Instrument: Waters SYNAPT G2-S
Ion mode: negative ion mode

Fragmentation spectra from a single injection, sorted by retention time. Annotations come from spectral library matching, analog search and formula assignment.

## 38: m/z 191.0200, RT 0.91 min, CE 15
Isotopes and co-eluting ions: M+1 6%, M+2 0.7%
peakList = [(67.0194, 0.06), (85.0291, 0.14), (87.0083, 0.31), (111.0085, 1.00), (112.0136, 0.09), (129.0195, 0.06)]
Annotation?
[M-H]-, C6H8O7, O=C(O)CC(O)(CC(=O)O)C(=O)O, Citric acid [level 2].
Fragment ions: 85.0291 C4H5O2-; 87.0083 C3H3O3-; 111.0085 C5H3O3- (CH4O4 lost); 129.0195 C5H5O4- (CH2O3 lost)

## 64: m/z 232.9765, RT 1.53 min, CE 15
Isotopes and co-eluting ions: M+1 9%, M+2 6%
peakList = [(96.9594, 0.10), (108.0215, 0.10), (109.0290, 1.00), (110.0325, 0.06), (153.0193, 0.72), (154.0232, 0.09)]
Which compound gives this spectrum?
The ion is C7H5O7S-. (p = 0.96).
Fragment ions: 96.9594 HO4S-; 109.0290 C6H5O2-; 153.0193 C7H5O4- (SO3 lost)

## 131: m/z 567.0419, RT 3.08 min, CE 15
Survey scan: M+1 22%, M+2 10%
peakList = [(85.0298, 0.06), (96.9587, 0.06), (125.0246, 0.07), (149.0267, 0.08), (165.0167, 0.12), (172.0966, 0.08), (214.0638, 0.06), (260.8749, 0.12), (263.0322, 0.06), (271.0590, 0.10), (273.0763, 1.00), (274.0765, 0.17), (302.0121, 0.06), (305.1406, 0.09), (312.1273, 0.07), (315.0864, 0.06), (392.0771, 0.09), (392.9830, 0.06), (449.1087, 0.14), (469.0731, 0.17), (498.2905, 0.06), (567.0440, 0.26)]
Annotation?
Unknown.

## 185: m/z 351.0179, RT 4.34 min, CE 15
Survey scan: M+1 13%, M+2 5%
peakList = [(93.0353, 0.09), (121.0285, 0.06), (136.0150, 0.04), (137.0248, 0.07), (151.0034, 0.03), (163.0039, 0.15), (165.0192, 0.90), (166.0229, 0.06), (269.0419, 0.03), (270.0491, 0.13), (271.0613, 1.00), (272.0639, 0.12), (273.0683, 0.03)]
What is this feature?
Ion C15H11O8S-, likely [M-H]- of C15H12O8S; structure open. (p = 0.96).
Fragment ions: 93.0353 C6H5O-; 121.0285 C7H5O2-; 137.0248 C7H5O3-; 165.0192 C8H5O4-; 271.0613 C15H11O5- (SO3 lost)
Ranked candidates for C15H12O8S [M-H]-: O=C1c2c(O)cc(O)cc2OCC1c1ccc(OS(=O)(=O)O)cc1 (in silico) (9%); O=C1c2c(O)cc(OS(=O)(=O)O)cc2OCC1c1ccc(O)cc1 (in silico) (5%); something else (86%)

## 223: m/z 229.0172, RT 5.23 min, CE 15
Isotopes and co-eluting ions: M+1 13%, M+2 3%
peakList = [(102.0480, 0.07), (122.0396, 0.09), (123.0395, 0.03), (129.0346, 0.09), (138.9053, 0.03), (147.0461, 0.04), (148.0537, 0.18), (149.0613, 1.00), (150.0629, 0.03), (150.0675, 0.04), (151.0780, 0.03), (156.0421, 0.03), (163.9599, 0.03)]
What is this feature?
Ion C9H9O5S-, likely [M-H]- of C9H10O5S; structure open. (p = 0.96).
Fragment ions: 129.0346 C9H5O- (H4O4S lost); 147.0461 C9H7O2- (H2O3S lost); 149.0613 C9H9O2- (SO3 lost)
Ranked candidates for C9H10O5S [M-H]-: [2-hydroxy-5-(prop-2-en-1-yl)phenyl]oxidanesulfonic acid, C=CCc1ccc(O)c(OS(=O)(=O)O)c1 (27%); 4-allylpyrocatechol sulfate, C=CCc1ccc(OS(=O)(=O)O)c(O)c1 (14%); something else (59%)
